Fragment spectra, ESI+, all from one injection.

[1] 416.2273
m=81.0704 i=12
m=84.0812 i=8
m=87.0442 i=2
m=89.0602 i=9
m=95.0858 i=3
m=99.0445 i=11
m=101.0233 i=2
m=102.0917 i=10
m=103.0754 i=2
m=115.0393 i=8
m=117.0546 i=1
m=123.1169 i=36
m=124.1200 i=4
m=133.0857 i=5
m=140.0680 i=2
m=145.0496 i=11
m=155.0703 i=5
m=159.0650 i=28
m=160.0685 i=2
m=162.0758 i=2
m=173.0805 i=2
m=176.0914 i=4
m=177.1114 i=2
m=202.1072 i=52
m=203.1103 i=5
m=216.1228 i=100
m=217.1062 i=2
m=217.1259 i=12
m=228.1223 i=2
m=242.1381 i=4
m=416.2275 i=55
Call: C20H34NO8+; most likely C20H33NO8 as [M+H]+. No structure assigned. Retention time: 136 s.
Peak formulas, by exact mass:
m/z 81.0704 C6H9+
m/z 84.0812 C5H10N+
m/z 89.0602 C4H9O2+
m/z 99.0445 C5H7O2+
m/z 102.0917 C5H12NO+
m/z 115.0393 C5H7O3+
m/z 123.1169 C9H15+
m/z 145.0496 C6H9O4+
m/z 159.0650 C7H11O4+
m/z 176.0914 C7H14NO4+
m/z 202.1072 C9H16NO4+
m/z 216.1228 C10H18NO4+
m/z 416.2275 precursor

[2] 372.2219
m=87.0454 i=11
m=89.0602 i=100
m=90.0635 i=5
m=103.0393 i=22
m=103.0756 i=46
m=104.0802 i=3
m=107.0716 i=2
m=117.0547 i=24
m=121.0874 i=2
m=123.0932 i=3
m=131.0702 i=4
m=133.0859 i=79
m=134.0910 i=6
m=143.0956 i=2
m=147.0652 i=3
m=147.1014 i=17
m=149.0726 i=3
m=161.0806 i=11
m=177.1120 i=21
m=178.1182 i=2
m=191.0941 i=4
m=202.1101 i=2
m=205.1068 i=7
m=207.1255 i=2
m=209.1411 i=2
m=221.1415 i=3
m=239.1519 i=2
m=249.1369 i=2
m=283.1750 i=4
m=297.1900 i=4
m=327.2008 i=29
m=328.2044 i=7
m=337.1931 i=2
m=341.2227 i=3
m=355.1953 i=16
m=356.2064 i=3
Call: C15H34NO9+; most likely C15H30O9 as [M+NH4]+. No structure assigned. Class: Carboxylic acids and derivatives. Retention time: 136 s.
Peak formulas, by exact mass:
m/z 87.0454 C4H7O2+
m/z 89.0602 C4H9O2+
m/z 103.0393 C4H7O3+
m/z 103.0756 C5H11O2+
m/z 117.0547 C5H9O3+
m/z 131.0702 C6H11O3+
m/z 147.1014 C7H15O3+
m/z 161.0806 C7H13O4+
m/z 177.1120 C8H17O4+
m/z 327.2008 C14H31O8+ (CH3NO lost)
m/z 355.1953 C15H31O9+ (NH3 lost)
Possible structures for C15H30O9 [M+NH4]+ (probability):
O=C(O)CCOCCOCCOCCOCCOCCOCCO 0.43
COC(=O)COCCOCCOCCOCCOCCOCCO 0.09
not listed 0.48

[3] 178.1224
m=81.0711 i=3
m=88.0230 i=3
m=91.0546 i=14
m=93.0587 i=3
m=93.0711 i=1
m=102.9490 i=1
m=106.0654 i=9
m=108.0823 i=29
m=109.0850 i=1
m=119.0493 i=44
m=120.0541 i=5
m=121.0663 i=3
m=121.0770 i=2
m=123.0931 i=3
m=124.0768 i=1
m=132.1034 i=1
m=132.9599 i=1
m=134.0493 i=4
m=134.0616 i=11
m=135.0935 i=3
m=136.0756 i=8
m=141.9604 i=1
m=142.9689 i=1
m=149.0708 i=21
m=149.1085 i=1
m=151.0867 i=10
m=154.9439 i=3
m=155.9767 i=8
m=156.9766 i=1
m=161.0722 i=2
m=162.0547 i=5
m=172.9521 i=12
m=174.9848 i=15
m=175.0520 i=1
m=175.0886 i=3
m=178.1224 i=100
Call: Composition C11H16NO+; not identified further. Retention time: 137 s.
Peak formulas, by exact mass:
m/z 81.0711 C6H9+ (C5H7NO lost)
m/z 91.0546 C7H7+ (C4H9NO lost)
m/z 106.0654 C7H8N+ (C4H8O lost)
m/z 108.0823 C7H10N+ (C4H6O lost)
m/z 119.0493 C8H7O+ (C3H9N lost)
m/z 121.0663 C8H9O+ (C3H7N lost)
m/z 134.0616 C8H8NO+ (C3H8 lost)
m/z 136.0756 C8H10NO+ (C3H6 lost)
m/z 178.1224 precursor
Possible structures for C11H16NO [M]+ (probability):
(2-formylphenyl)methyl-trimethylazanium, C[N+](C)(C)Cc1ccccc1C=O 0.09
trimethyl-(4-methylbenzoyl)azanium, Cc1ccc(C(=O)[N+](C)(C)C)cc1 0.07
not listed 0.84

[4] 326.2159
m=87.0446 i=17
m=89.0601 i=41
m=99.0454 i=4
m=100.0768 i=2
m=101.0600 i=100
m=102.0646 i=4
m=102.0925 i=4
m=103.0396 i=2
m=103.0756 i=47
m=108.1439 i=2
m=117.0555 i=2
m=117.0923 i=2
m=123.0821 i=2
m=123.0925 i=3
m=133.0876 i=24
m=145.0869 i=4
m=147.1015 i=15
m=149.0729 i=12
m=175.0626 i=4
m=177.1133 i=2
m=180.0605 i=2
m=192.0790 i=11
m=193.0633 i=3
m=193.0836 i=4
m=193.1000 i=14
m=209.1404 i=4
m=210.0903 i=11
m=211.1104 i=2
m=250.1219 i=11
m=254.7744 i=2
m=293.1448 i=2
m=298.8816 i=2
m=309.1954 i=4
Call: C14H32NO7+; most likely C14H28O7 as [M+NH4]+. No structure assigned. Retention time: 138 s.
Peak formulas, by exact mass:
m/z 87.0446 C4H7O2+
m/z 89.0601 C4H9O2+
m/z 99.0454 C5H7O2+
m/z 101.0600 C5H9O2+
m/z 103.0756 C5H11O2+
m/z 147.1015 C7H15O3+
m/z 209.1404 C9H21O5+

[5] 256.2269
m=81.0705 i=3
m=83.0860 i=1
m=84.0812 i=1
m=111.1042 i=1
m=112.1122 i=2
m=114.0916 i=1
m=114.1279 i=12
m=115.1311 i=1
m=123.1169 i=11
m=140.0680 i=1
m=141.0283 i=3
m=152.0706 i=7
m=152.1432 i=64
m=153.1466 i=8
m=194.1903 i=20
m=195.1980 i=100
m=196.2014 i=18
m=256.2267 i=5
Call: Composition C15H30NO2+; not identified further. Retention time: 140 s.
Peak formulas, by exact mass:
m/z 114.1279 C7H16N+
m/z 123.1169 C9H15+
m/z 152.1432 C10H18N+
m/z 194.1903 C13H24N+ (C2H6O2 lost)
m/z 256.2267 precursor

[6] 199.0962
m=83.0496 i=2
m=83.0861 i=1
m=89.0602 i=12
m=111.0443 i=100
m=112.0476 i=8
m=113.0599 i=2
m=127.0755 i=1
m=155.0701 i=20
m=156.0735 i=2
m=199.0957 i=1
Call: Composition C10H15O4+; not identified further. Retention time: 144 s.
Peak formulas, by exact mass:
m/z 89.0602 C4H9O2+
m/z 111.0443 C6H7O2+ (C4H8O2 lost)
m/z 199.0957 precursor

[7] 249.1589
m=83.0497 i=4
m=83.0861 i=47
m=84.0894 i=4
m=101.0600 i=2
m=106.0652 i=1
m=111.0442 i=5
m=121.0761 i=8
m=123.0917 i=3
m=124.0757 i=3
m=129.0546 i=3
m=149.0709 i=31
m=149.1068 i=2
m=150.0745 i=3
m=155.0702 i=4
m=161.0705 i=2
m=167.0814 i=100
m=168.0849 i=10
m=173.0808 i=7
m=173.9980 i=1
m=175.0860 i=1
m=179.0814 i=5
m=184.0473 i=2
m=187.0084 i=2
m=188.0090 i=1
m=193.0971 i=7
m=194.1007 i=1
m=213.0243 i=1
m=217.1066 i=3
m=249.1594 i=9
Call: C14H21N2O2+; most likely C14H20N2O2 as [M+H]+. No structure assigned. Class: Benzene and substituted derivatives. Retention time: 147 s.
Peak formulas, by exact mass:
m/z 83.0861 C6H11+
m/z 111.0442 C6H7O2+
m/z 121.0761 C7H9N2+
m/z 149.0709 C8H9N2O+
m/z 167.0814 C8H11N2O2+ (C6H10 lost)
m/z 179.0814 C9H11N2O2+ (C5H10 lost)
m/z 193.0971 C10H13N2O2+ (C4H8 lost)
m/z 249.1594 precursor

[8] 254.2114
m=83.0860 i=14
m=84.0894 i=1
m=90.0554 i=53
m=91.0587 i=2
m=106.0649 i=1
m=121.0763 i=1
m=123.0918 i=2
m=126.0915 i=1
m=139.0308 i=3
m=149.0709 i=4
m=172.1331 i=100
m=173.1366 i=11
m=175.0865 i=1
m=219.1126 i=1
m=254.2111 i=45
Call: Composition C15H28NO2+; not identified further. Retention time: 147 s.
Peak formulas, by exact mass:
m/z 83.0860 C6H11+
m/z 90.0554 C3H8NO2+
m/z 172.1331 C9H18NO2+ (C6H10 lost)
m/z 254.2111 precursor

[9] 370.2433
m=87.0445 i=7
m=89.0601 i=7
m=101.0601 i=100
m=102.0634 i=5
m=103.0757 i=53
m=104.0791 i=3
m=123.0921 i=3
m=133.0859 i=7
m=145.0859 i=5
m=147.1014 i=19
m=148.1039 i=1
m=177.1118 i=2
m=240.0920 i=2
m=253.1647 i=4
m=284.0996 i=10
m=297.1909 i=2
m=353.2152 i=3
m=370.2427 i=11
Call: C16H36NO8+; most likely C16H32O8 as [M+NH4]+. No structure assigned. Retention time: 148 s.
Peak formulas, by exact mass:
m/z 87.0445 C4H7O2+
m/z 89.0601 C4H9O2+
m/z 101.0601 C5H9O2+
m/z 103.0757 C5H11O2+
m/z 145.0859 C7H13O3+
m/z 147.1014 C7H15O3+
m/z 370.2427 precursor
Possible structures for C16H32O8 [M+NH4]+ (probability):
CCC(=O)OCCOCCOCCOCCOCCOCCOC 0.19
COCCOCCOCCOCCOCCOCCOCC1CO1 0.13
COCCOCCOCCOCCOCCOCCOCCC=O 0.09
COCCOCCOCCOCCOCCOCCOCC(C)=O (in silico) 0.04
not listed 0.55

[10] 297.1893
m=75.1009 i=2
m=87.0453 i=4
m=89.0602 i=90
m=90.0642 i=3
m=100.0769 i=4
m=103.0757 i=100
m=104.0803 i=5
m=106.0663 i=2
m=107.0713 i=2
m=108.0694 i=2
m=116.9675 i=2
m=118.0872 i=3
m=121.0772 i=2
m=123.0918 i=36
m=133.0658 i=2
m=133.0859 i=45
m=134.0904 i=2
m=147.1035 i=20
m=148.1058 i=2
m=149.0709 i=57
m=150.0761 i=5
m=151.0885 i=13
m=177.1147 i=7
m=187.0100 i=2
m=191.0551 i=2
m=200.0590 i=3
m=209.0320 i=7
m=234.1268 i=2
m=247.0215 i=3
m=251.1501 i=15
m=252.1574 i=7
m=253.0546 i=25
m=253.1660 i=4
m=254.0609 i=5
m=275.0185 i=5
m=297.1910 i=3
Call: C13H29O7+; most likely C13H28O7 as [M+H]+. No structure assigned. Retention time: 151 s.
Peak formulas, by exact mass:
m/z 87.0453 C4H7O2+
m/z 89.0602 C4H9O2+
m/z 103.0757 C5H11O2+
m/z 147.1035 C7H15O3+
m/z 251.1501 C11H23O6+ (C2H6O lost)
m/z 297.1910 precursor
Possible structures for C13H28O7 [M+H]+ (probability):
hexaethylene glycol monomethyl ether, COCCOCCOCCOCCOCCOCCO 0.53
not listed 0.47

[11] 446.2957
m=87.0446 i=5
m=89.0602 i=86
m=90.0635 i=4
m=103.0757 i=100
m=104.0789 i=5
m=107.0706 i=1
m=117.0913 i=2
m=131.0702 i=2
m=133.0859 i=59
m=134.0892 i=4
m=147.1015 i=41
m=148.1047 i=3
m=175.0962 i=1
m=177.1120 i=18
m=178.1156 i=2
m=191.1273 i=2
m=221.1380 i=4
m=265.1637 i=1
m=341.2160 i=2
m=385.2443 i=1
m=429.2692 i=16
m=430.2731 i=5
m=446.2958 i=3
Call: C19H44NO10+; most likely C19H40O10 as [M+NH4]+. No structure assigned. Class: Organooxygen compounds. Retention time: 152 s.
Peak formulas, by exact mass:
m/z 87.0446 C4H7O2+
m/z 89.0602 C4H9O2+
m/z 103.0757 C5H11O2+
m/z 147.1015 C7H15O3+
m/z 177.1120 C8H17O4+
m/z 429.2692 C19H41O10+ (NH3 lost)
m/z 446.2958 precursor
Possible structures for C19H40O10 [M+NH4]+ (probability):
nonaethylene glycol monomethyl ether, COCCOCCOCCOCCOCCOCCOCCOCCOCCO 0.50
not listed 0.50

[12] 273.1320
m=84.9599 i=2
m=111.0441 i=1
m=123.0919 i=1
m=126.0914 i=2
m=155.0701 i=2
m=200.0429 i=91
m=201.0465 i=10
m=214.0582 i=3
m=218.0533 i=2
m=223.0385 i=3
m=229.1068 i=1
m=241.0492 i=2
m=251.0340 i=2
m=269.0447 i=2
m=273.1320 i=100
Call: C12H18N4NaO2+; most likely C12H18N4O2 as [M+Na]+. No structure assigned. Class: Benzene and substituted derivatives. Another ion of the same compound would help confirm this. Retention time: 153 s.
Peak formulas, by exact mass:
m/z 200.0429 C8H7N3NaO2+ (C4H11N lost)
m/z 273.1320 precursor

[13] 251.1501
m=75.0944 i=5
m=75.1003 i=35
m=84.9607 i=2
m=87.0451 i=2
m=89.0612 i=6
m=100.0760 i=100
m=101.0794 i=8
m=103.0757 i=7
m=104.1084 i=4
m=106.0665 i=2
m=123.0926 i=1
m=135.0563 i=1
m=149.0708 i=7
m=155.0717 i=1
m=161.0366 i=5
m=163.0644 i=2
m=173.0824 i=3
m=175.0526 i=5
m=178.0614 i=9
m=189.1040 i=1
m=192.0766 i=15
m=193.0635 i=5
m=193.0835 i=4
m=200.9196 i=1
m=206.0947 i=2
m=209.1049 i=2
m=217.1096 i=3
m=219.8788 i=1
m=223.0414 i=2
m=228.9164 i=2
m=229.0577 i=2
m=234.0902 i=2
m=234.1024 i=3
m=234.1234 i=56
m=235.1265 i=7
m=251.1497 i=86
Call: C12H19N4O2+; most likely C12H18N4O2 as [M+H]+. No structure assigned. Class: Benzene and substituted derivatives. Retention time: 153 s.
Peak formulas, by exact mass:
m/z 100.0760 C5H10NO+
m/z 103.0757 C5H11O2+
m/z 149.0708 C8H9N2O+
m/z 178.0614 C8H8N3O2+ (C4H11N lost)
m/z 192.0766 C9H10N3O2+ (C3H9N lost)
m/z 234.1234 C12H16N3O2+ (NH3 lost)
m/z 251.1497 precursor

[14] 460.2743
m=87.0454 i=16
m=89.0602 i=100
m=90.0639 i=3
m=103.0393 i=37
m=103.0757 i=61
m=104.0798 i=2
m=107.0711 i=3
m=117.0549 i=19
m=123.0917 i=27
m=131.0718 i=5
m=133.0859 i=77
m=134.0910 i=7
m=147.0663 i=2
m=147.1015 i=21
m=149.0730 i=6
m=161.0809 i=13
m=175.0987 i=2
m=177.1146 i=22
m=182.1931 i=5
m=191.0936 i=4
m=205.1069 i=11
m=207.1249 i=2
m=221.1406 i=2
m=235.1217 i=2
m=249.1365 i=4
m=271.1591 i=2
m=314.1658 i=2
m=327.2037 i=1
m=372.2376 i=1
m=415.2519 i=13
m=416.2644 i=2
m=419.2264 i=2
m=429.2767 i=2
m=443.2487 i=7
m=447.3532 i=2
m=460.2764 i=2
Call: Composition C19H42NO11+; not identified further. Class: Carboxylic acids and derivatives. Retention time: 154 s.
Peak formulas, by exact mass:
m/z 87.0454 C4H7O2+
m/z 89.0602 C4H9O2+
m/z 103.0393 C4H7O3+
m/z 103.0757 C5H11O2+
m/z 117.0549 C5H9O3+
m/z 131.0718 C6H11O3+
m/z 147.1015 C7H15O3+
m/z 161.0809 C7H13O4+
m/z 191.0936 C8H15O5+
m/z 205.1069 C9H17O5+
m/z 415.2519 C18H39O10+ (CH3NO lost)
m/z 443.2487 C19H39O11+ (NH3 lost)
m/z 460.2764 precursor

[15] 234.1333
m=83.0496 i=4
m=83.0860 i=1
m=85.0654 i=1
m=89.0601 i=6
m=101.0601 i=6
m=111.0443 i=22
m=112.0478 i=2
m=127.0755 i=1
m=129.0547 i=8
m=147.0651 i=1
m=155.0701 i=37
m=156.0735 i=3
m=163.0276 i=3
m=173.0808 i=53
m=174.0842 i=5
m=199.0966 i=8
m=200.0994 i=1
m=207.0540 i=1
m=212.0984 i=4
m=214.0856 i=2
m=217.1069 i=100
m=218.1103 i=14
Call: Composition C10H20NO5+; not identified further. Retention time: 155 s.
Peak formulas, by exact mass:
m/z 89.0601 C4H9O2+
m/z 101.0601 C5H9O2+
m/z 111.0443 C6H7O2+
m/z 129.0547 C6H9O3+
m/z 173.0808 C8H13O4+ (C2H7NO lost)
m/z 199.0966 C10H15O4+ (H2O + NH3 lost)
m/z 217.1069 C10H17O5+ (NH3 lost)

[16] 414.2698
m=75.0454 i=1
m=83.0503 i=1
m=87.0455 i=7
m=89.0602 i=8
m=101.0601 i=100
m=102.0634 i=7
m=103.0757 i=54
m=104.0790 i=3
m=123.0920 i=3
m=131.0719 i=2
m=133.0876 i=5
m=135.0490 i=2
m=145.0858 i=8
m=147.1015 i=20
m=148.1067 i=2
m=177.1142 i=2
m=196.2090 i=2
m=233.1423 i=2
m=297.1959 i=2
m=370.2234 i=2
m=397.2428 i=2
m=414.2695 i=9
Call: C18H40NO9+; most likely C18H36O9 as [M+NH4]+. No structure assigned. Retention time: 156 s.
Peak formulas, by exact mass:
m/z 87.0455 C4H7O2+
m/z 89.0602 C4H9O2+
m/z 101.0601 C5H9O2+
m/z 103.0757 C5H11O2+
m/z 145.0858 C7H13O3+
m/z 147.1015 C7H15O3+
m/z 414.2695 precursor
Possible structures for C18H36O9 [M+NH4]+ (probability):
CCOC(=O)CCOCCOCCOCCOCCOCCOCCOC 0.38
COCCOCCOCCOCCOCCOCCOCCOCCC=O 0.15
COCCOCCOCCOCCOCCOCCOCCCC(=O)OC (in silico) 0.04
not listed 0.43

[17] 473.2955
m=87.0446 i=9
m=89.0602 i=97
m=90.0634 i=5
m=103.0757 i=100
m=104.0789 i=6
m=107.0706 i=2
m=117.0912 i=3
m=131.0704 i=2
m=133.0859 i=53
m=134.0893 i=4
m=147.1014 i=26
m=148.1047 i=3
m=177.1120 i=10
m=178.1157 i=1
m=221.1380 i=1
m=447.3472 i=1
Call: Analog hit: undecaethylene glycol | OCCOCCOCCOCCOCCOCCOCCOCCOCCOCCOCCO | [M+H]+ | delta -30.0106 | -CH2O. Formula C21H44O11, [M+H]+. Treat the relationship as a lead only. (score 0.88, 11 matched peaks). Retention time: 158 s.
Peak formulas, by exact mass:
m/z 87.0446 C4H7O2+
m/z 89.0602 C4H9O2+
m/z 103.0757 C5H11O2+
m/z 107.0706 C4H11O3+
m/z 117.0912 C6H13O2+
m/z 131.0704 C6H11O3+
m/z 147.1014 C7H15O3+
m/z 177.1120 C8H17O4+
m/z 221.1380 C10H21O5+

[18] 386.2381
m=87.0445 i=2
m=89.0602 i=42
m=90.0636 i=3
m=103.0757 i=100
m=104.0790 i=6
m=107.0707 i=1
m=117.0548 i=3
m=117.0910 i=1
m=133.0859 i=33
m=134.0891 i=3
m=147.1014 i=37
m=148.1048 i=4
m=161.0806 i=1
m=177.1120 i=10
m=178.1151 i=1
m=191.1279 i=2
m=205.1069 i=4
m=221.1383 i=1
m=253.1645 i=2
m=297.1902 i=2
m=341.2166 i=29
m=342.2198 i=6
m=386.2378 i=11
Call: C16H36NO9+; most likely C16H32O9 as [M+NH4]+. No structure assigned. Class: Carboxylic acids and derivatives. Retention time: 159 s.
Peak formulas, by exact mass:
m/z 89.0602 C4H9O2+
m/z 103.0757 C5H11O2+
m/z 147.1014 C7H15O3+
m/z 177.1120 C8H17O4+
m/z 205.1069 C9H17O5+
m/z 341.2166 C15H33O8+ (CH3NO lost)
m/z 386.2378 precursor
Possible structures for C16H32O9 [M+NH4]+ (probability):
COCCOCCOCCOCCOCCOCCOCCOC=O 0.49
COCCOCCOCCOCCOCCOCCOCCC(=O)O 0.17
not listed 0.34

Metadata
Source: Homo sapiens
Acquired on: Q Exactive
Preparation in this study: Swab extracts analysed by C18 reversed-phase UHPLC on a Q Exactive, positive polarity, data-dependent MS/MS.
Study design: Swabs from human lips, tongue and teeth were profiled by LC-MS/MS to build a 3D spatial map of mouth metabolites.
Method: C18 RP-UHPLC, Q Exactive, positive mode
Material: mouth swab
Data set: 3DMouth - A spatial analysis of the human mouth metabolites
